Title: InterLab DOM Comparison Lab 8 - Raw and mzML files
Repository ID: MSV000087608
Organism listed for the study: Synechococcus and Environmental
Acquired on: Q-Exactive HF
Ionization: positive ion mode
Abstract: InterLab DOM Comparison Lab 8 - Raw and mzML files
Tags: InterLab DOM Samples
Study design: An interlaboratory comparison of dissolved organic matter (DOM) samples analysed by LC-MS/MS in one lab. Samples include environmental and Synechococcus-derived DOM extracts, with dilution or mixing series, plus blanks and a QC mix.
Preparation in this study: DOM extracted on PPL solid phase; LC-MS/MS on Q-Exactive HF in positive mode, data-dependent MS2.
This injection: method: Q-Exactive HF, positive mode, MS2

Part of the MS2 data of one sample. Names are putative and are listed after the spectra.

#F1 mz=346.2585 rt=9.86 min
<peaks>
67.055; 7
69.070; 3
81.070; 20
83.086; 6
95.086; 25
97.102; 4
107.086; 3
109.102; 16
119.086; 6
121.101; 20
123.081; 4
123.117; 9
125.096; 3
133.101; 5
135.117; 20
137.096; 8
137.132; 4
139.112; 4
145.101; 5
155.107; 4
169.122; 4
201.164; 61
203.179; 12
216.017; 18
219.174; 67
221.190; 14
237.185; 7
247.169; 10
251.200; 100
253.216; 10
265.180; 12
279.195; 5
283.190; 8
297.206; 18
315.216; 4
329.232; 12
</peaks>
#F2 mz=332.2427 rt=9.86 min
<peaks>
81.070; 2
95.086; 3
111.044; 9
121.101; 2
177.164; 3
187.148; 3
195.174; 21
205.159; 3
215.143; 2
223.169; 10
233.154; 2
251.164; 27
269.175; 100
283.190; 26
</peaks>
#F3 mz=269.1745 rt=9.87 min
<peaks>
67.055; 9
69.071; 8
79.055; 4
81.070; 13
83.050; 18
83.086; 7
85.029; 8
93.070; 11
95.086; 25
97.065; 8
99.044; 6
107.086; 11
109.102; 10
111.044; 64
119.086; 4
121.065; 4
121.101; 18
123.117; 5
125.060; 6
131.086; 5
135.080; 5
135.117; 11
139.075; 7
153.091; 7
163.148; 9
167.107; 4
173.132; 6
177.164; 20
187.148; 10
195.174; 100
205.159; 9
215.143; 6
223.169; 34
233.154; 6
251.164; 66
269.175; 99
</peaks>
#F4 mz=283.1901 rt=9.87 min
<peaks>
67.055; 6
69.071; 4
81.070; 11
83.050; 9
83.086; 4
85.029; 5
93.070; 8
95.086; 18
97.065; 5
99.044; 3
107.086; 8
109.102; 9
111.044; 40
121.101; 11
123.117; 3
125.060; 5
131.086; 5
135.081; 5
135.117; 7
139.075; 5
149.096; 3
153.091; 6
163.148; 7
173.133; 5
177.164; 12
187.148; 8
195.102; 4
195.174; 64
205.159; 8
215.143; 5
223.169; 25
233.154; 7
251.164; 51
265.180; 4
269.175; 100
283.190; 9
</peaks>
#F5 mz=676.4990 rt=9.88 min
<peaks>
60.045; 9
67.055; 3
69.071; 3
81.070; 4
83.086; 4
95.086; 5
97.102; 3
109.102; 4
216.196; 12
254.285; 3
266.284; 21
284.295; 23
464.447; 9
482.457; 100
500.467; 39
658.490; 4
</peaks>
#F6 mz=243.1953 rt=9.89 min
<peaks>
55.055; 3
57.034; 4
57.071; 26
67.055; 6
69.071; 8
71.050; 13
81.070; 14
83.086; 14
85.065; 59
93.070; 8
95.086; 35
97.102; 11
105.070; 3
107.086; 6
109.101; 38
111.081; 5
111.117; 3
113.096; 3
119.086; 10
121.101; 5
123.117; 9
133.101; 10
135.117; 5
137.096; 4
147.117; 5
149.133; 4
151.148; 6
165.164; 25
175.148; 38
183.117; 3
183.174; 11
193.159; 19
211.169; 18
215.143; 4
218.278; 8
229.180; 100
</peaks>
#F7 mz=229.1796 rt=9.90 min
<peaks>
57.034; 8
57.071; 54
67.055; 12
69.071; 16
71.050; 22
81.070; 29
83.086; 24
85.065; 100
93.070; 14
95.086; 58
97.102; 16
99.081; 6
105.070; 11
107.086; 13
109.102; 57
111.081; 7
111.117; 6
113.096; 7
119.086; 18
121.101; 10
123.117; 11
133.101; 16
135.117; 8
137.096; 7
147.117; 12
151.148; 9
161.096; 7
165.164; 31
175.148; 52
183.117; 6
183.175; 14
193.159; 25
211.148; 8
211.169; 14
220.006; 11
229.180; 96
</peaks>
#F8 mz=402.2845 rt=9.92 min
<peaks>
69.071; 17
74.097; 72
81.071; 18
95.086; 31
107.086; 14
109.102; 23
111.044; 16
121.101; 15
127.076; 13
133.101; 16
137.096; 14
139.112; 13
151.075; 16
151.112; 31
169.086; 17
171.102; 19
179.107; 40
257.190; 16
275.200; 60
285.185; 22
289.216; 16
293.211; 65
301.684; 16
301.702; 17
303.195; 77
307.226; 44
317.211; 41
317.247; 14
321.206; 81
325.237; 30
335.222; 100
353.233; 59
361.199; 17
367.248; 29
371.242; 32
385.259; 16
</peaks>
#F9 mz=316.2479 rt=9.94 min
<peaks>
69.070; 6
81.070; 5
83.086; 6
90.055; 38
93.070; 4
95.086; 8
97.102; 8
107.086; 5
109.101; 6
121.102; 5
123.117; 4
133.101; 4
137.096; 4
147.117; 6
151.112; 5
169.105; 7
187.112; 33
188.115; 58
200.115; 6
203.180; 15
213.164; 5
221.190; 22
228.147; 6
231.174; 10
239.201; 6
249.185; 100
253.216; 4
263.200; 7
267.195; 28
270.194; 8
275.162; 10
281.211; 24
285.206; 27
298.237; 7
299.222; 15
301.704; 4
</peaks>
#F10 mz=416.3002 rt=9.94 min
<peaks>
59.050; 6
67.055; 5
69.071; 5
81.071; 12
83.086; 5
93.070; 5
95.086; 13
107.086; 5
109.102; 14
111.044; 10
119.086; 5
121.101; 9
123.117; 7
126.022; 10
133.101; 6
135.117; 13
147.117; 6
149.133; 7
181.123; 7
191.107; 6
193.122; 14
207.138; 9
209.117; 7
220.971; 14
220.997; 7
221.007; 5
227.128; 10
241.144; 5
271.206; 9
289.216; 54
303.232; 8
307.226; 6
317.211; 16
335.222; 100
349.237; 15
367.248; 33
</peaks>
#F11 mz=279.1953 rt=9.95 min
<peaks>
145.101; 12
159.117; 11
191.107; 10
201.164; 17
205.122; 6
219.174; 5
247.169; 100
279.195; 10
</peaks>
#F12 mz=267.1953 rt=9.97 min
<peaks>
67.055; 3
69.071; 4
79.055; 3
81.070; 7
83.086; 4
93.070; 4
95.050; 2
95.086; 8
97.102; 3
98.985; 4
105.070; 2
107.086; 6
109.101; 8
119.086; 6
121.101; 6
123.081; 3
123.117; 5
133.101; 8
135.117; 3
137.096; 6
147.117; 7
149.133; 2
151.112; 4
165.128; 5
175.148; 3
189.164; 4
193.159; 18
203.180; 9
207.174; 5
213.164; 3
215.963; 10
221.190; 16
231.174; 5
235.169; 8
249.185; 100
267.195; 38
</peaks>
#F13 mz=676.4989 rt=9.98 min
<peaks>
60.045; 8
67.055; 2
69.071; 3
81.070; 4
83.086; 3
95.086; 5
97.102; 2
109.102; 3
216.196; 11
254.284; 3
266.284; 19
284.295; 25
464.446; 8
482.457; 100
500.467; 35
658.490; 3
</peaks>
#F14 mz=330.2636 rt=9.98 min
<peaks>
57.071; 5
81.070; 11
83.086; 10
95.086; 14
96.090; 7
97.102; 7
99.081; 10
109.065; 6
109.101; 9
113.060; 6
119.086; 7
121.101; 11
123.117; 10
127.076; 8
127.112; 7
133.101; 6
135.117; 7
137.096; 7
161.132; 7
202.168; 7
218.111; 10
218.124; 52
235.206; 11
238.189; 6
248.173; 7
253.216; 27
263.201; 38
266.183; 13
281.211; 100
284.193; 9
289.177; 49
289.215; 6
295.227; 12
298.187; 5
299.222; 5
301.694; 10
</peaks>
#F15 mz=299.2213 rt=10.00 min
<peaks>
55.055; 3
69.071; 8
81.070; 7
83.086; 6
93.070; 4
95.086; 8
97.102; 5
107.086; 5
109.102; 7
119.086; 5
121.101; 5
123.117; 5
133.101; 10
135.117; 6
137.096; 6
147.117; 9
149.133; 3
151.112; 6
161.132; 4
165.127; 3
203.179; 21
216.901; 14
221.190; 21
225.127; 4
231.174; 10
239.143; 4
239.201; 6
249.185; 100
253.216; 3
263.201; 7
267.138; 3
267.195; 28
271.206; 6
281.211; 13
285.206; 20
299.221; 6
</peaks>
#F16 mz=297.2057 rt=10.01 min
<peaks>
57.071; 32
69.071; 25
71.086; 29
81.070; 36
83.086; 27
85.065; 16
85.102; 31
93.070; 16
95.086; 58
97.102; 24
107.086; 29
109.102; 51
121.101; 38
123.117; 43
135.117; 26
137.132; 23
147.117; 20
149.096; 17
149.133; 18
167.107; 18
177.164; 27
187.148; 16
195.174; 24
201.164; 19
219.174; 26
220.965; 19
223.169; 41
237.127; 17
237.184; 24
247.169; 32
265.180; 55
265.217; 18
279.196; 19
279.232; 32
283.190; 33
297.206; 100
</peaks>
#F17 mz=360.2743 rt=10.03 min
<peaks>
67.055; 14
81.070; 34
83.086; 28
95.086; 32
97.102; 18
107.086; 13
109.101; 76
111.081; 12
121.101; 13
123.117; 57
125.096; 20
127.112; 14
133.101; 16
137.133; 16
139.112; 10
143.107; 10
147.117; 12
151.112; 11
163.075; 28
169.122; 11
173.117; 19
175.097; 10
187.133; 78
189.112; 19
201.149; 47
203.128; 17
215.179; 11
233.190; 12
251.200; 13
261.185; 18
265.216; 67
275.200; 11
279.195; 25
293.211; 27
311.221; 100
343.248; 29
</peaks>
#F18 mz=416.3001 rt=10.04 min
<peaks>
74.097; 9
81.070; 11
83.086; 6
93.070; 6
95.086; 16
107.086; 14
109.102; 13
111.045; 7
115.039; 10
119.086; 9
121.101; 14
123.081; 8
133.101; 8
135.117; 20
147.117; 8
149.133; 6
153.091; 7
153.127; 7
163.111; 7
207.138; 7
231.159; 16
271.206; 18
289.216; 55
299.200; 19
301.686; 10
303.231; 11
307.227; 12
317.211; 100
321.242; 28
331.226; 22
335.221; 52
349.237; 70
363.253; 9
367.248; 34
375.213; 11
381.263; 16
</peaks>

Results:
F1 (346.2585): Composition C18H36NO5+; not identified further.
Peak assignments: 67.055 = C5H7+; 81.070 = C6H9+; 83.086 = C6H11+; 95.086 = C7H11+; 97.102 = C7H13+; 109.102 = C8H13+; 119.086 = C9H11+; 121.101 = C9H13+; 123.081 = C8H11O+; 123.117 = C9H15+; 133.101 = C10H13+; 135.117 = C10H15+; 137.096 = C9H13O+; 139.112 = C9H15O+; 145.101 = C11H13+; 201.164 = C15H21+; 203.179 = C15H23+; 219.174 = C15H23O+; 221.190 = C15H25O+; 237.185 = C15H25O2+; 247.169 = C16H23O2+; 251.200 = C16H27O2+; 253.216 = C16H29O2+; 265.180 = C16H25O3+; 279.195 = C17H27O3+; 297.206 = C17H29O4+; 329.232 = C18H33O5+
F2 (332.2427): Composition C17H34NO5+; not identified further.
Peak assignments: 111.044 = C6H7O2+; 195.174 = C13H23O+; 223.169 = C14H23O2+; 251.164 = C15H23O3+; 269.175 = C15H25O4+; 283.190 = C16H27O4+
F3 (269.1745): Composition C15H25O4+; not identified further.
Peak assignments: 67.055 = C5H7+; 69.071 = C5H9+; 79.055 = C6H7+; 81.070 = C6H9+; 83.050 = C5H7O+; 83.086 = C6H11+; 85.029 = C4H5O2+; 93.070 = C7H9+; 95.086 = C7H11+; 97.065 = C6H9O+; 99.044 = C5H7O2+; 107.086 = C8H11+; 109.102 = C8H13+; 111.044 = C6H7O2+; 119.086 = C9H11+; 121.065 = C8H9O+; 121.101 = C9H13+; 123.117 = C9H15+; 125.060 = C7H9O2+; 131.086 = C10H11+; 135.080 = C9H11O+; 135.117 = C10H15+; 139.075 = C8H11O2+; 153.091 = C9H13O2+; 163.148 = C12H19+; 173.132 = C13H17+; 177.164 = C13H21+; 187.148 = C14H19+; 195.174 = C13H23O+; 205.159 = C14H21O+; 215.143 = C15H19O+; 223.169 = C14H23O2+; 233.154 = C15H21O2+; 251.164 = C15H23O3+; 269.175 = precursor
F4 (283.1901): Composition C16H27O4+; not identified further.
Peak assignments: 67.055 = C5H7+; 69.071 = C5H9+; 81.070 = C6H9+; 83.050 = C5H7O+; 85.029 = C4H5O2+; 93.070 = C7H9+; 95.086 = C7H11+; 97.065 = C6H9O+; 107.086 = C8H11+; 109.102 = C8H13+; 111.044 = C6H7O2+; 121.101 = C9H13+; 125.060 = C7H9O2+; 131.086 = C10H11+; 135.081 = C9H11O+; 135.117 = C10H15+; 139.075 = C8H11O2+; 153.091 = C9H13O2+; 163.148 = C12H19+; 173.133 = C13H17+; 177.164 = C13H21+; 187.148 = C14H19+; 195.102 = C11H15O3+; 195.174 = C13H23O+; 205.159 = C14H21O+; 215.143 = C15H19O+; 223.169 = C14H23O2+; 233.154 = C15H21O2+; 251.164 = C15H23O3+; 269.175 = C15H25O4+; 283.190 = precursor
F5 (676.4990): Ion C36H70NO10+, likely [M+H]+ of C36H69NO10; structure open.
Peak assignments: 60.045 = C2H6NO+; 95.086 = C7H11+; 216.196 = C12H26NO2+; 266.284 = C18H36N+; 284.295 = C18H38NO+; 464.447 = C30H58NO2+; 482.457 = C30H60NO3+; 500.467 = C30H62NO4+
Possible structures for C36H69NO10 [M+H]+ (probability): 19% CCCCCCCCCCCCCCCC(O)C(COC1OC(C(=O)O)C(O)C(O)C1O)NC(=O)C(O)CCCCCCCCCC (in silico); 81% none of these
F6 (243.1953): Ion C14H27O3+, likely [M+H]+ of C14H26O3; structure open.
Peak assignments: 57.071 = C4H9+; 67.055 = C5H7+; 69.071 = C5H9+; 71.050 = C4H7O+; 81.070 = C6H9+; 83.086 = C6H11+; 85.065 = C5H9O+; 93.070 = C7H9+; 95.086 = C7H11+; 97.102 = C7H13+; 107.086 = C8H11+; 109.101 = C8H13+; 111.081 = C7H11O+; 119.086 = C9H11+; 121.101 = C9H13+; 123.117 = C9H15+; 133.101 = C10H13+; 147.117 = C11H15+; 149.133 = C11H17+; 151.148 = C11H19+; 165.164 = C12H21+; 175.148 = C13H19+; 183.174 = C12H23O+; 193.159 = C13H21O+; 211.169 = C13H23O2+; 229.180 = C13H25O3+
Possible structures for C14H26O3 [M+H]+ (probability): 14% methyl 11-oxotridecanoate, CCC(=O)CCCCCCCCCC(=O)OC; 86% none of these
F7 (229.1796): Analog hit: 12-Hydroxy lauric acid | O=C(O)CCCCCCCCCCCO | [M+H]+ | delta +12.0000 | +C. Formula C13H24O3, [M+H]+. Treat the relationship as a lead only. Possibly an in-source product of F6.
Peak assignments: 57.034 = C3H5O+; 57.071 = C4H9+; 67.055 = C5H7+; 69.071 = C5H9+; 71.050 = C4H7O+; 81.070 = C6H9+; 83.086 = C6H11+; 85.065 = C5H9O+; 93.070 = C7H9+; 95.086 = C7H11+; 97.102 = C7H13+; 99.081 = C6H11O+; 105.070 = C8H9+; 107.086 = C8H11+; 109.102 = C8H13+; 111.081 = C7H11O+; 111.117 = C8H15+; 113.096 = C7H13O+; 119.086 = C9H11+; 121.101 = C9H13+; 123.117 = C9H15+; 133.101 = C10H13+; 135.117 = C10H15+; 147.117 = C11H15+; 151.148 = C11H19+; 175.148 = C13H19+; 193.159 = C13H21O+; 211.169 = C13H23O2+; 229.180 = precursor
F8 (402.2845): Composition C21H40NO6+; not identified further.
Peak assignments: 69.071 = C5H9+; 81.071 = C6H9+; 95.086 = C7H11+; 107.086 = C8H11+; 109.102 = C8H13+; 111.044 = C6H7O2+; 121.101 = C9H13+; 127.076 = C7H11O2+; 133.101 = C10H13+; 137.096 = C9H13O+; 139.112 = C9H15O+; 151.075 = C9H11O2+; 151.112 = C10H15O+; 169.086 = C9H13O3+; 171.102 = C9H15O3+; 179.107 = C11H15O2+; 257.190 = C18H25O+; 275.200 = C18H27O2+; 285.185 = C19H25O2+; 289.216 = C19H29O2+; 317.211 = C20H29O3+; 325.237 = C19H33O4+; 335.222 = C20H31O4+; 353.233 = C20H33O5+; 367.248 = C21H35O5+; 385.259 = C21H37O6+
F9 (316.2479): Composition C17H34NO4+; not identified further.
Peak assignments: 69.070 = C5H9+; 81.070 = C6H9+; 83.086 = C6H11+; 93.070 = C7H9+; 95.086 = C7H11+; 97.102 = C7H13+; 107.086 = C8H11+; 109.101 = C8H13+; 121.102 = C9H13+; 123.117 = C9H15+; 133.101 = C10H13+; 147.117 = C11H15+; 151.112 = C10H15O+; 203.180 = C15H23+; 213.164 = C16H21+; 221.190 = C15H25O+; 231.174 = C16H23O+; 239.201 = C15H27O2+; 249.185 = C16H25O2+; 253.216 = C16H29O2+; 263.200 = C17H27O2+; 267.195 = C16H27O3+; 281.211 = C17H29O3+; 285.206 = C16H29O4+; 299.222 = C17H31O4+
F10 (416.3002): Ion C22H42NO6+, likely [M+NH4]+ of C22H38O6; structure open.
Peak assignments: 59.050 = C3H7O+; 67.055 = C5H7+; 69.071 = C5H9+; 81.071 = C6H9+; 83.086 = C6H11+; 93.070 = C7H9+; 95.086 = C7H11+; 107.086 = C8H11+; 109.102 = C8H13+; 111.044 = C6H7O2+; 119.086 = C9H11+; 121.101 = C9H13+; 123.117 = C9H15+; 133.101 = C10H13+; 135.117 = C10H15+; 147.117 = C11H15+; 149.133 = C11H17+; 181.123 = C11H17O2+; 191.107 = C12H15O2+; 193.122 = C12H17O2+; 207.138 = C13H19O2+; 209.117 = C12H17O3+; 227.128 = C12H19O4+; 241.144 = C13H21O4+; 271.206 = C19H27O+; 289.216 = C19H29O2+; 303.232 = C20H31O2+; 335.222 = C20H31O4+; 349.237 = C21H33O4+; 367.248 = C21H35O5+
F11 (279.1953): Composition C17H27O3+; not identified further.
Peak assignments: 145.101 = C11H13+; 159.117 = C12H15+; 191.107 = C12H15O2+; 201.164 = C15H21+; 205.122 = C13H17O2+; 219.174 = C15H23O+; 247.169 = C16H23O2+; 279.195 = precursor
F12 (267.1953): Composition C16H27O3+; not identified further. May be an in-source fragment.
Peak assignments: 69.071 = C5H9+; 81.070 = C6H9+; 83.086 = C6H11+; 93.070 = C7H9+; 95.086 = C7H11+; 107.086 = C8H11+; 109.101 = C8H13+; 119.086 = C9H11+; 121.101 = C9H13+; 123.117 = C9H15+; 133.101 = C10H13+; 137.096 = C9H13O+; 147.117 = C11H15+; 151.112 = C10H15O+; 165.128 = C11H17O+; 189.164 = C14H21+; 193.159 = C13H21O+; 203.180 = C15H23+; 207.174 = C14H23O+; 221.190 = C15H25O+; 231.174 = C16H23O+; 235.169 = C15H23O2+; 249.185 = C16H25O2+; 267.195 = precursor
F13 (676.4989): Ion C36H70NO10+, likely [M+H]+ of C36H69NO10; structure open.
Peak assignments: 60.045 = C2H6NO+; 81.070 = C6H9+; 95.086 = C7H11+; 216.196 = C12H26NO2+; 266.284 = C18H36N+; 284.295 = C18H38NO+; 464.446 = C30H58NO2+; 482.457 = C30H60NO3+; 500.467 = C30H62NO4+
Possible structures for C36H69NO10 [M+H]+ (probability): 19% CCCCCCCCCCCCCCCC(O)C(COC1OC(C(=O)O)C(O)C(O)C1O)NC(=O)C(O)CCCCCCCCCC (in silico); 81% none of these
F14 (330.2636): Ion C18H36NO4+, likely [M+NH4]+ of C18H32O4; structure open.
Peak assignments: 57.071 = C4H9+; 81.070 = C6H9+; 83.086 = C6H11+; 95.086 = C7H11+; 97.102 = C7H13+; 99.081 = C6H11O+; 109.065 = C7H9O+; 109.101 = C8H13+; 113.060 = C6H9O2+; 119.086 = C9H11+; 121.101 = C9H13+; 123.117 = C9H15+; 127.076 = C7H11O2+; 127.112 = C8H15O+; 133.101 = C10H13+; 135.117 = C10H15+; 137.096 = C9H13O+; 161.132 = C12H17+; 235.206 = C16H27O+; 253.216 = C16H29O2+; 263.201 = C17H27O2+; 281.211 = C17H29O3+; 295.227 = C18H31O3+; 299.222 = C17H31O4+
F15 (299.2213): Composition C17H31O4+; not identified further.
Peak assignments: 69.071 = C5H9+; 81.070 = C6H9+; 83.086 = C6H11+; 95.086 = C7H11+; 97.102 = C7H13+; 107.086 = C8H11+; 109.102 = C8H13+; 119.086 = C9H11+; 121.101 = C9H13+; 123.117 = C9H15+; 133.101 = C10H13+; 135.117 = C10H15+; 137.096 = C9H13O+; 147.117 = C11H15+; 151.112 = C10H15O+; 203.179 = C15H23+; 221.190 = C15H25O+; 231.174 = C16H23O+; 239.201 = C15H27O2+; 249.185 = C16H25O2+; 263.201 = C17H27O2+; 267.195 = C16H27O3+; 281.211 = C17H29O3+; 285.206 = C16H29O4+; 299.221 = precursor
F16 (297.2057): Best ion formula, uncertain: C17H29O4+.
Peak assignments: 57.071 = C4H9+; 69.071 = C5H9+; 71.086 = C5H11+; 81.070 = C6H9+; 83.086 = C6H11+; 85.065 = C5H9O+; 85.102 = C6H13+; 93.070 = C7H9+; 95.086 = C7H11+; 97.102 = C7H13+; 107.086 = C8H11+; 109.102 = C8H13+; 121.101 = C9H13+; 123.117 = C9H15+; 135.117 = C10H15+; 137.132 = C10H17+; 147.117 = C11H15+; 149.096 = C10H13O+; 149.133 = C11H17+; 167.107 = C10H15O2+; 177.164 = C13H21+; 187.148 = C14H19+; 195.174 = C13H23O+; 201.164 = C15H21+; 219.174 = C15H23O+; 223.169 = C14H23O2+; 237.184 = C15H25O2+; 247.169 = C16H23O2+; 265.180 = C16H25O3+; 279.196 = C17H27O3+; 283.190 = C16H27O4+; 297.206 = precursor
F17 (360.2743): Composition C19H38NO5+; not identified further.
Peak assignments: 67.055 = C5H7+; 81.070 = C6H9+; 83.086 = C6H11+; 95.086 = C7H11+; 97.102 = C7H13+; 107.086 = C8H11+; 109.101 = C8H13+; 111.081 = C7H11O+; 121.101 = C9H13+; 123.117 = C9H15+; 125.096 = C8H13O+; 127.112 = C8H15O+; 133.101 = C10H13+; 137.133 = C10H17+; 139.112 = C9H15O+; 143.107 = C8H15O2+; 147.117 = C11H15+; 151.112 = C10H15O+; 163.075 = C10H11O2+; 169.122 = C10H17O2+; 173.117 = C9H17O3+; 175.097 = C8H15O4+; 187.133 = C10H19O3+; 189.112 = C9H17O4+; 201.149 = C11H21O3+; 203.128 = C10H19O4+; 215.179 = C16H23+; 233.190 = C16H25O+; 251.200 = C16H27O2+; 261.185 = C17H25O2+; 265.216 = C17H29O2+; 275.200 = C18H27O2+; 311.221 = C18H31O4+; 343.248 = C19H35O5+
F18 (416.3001): Ion C22H42NO6+, likely [M+NH4]+ of C22H38O6; structure open.
Peak assignments: 81.070 = C6H9+; 83.086 = C6H11+; 93.070 = C7H9+; 95.086 = C7H11+; 107.086 = C8H11+; 109.102 = C8H13+; 111.045 = C6H7O2+; 115.039 = C5H7O3+; 119.086 = C9H11+; 121.101 = C9H13+; 123.081 = C8H11O+; 133.101 = C10H13+; 135.117 = C10H15+; 147.117 = C11H15+; 149.133 = C11H17+; 153.091 = C9H13O2+; 153.127 = C10H17O+; 163.111 = C11H15O+; 207.138 = C13H19O2+; 231.159 = C12H23O4+; 271.206 = C19H27O+; 299.200 = C20H27O2+; 307.227 = C19H31O3+; 317.211 = C20H29O3+; 349.237 = C21H33O4+; 363.253 = C22H35O4+; 367.248 = C21H35O5+; 381.263 = C22H37O5+
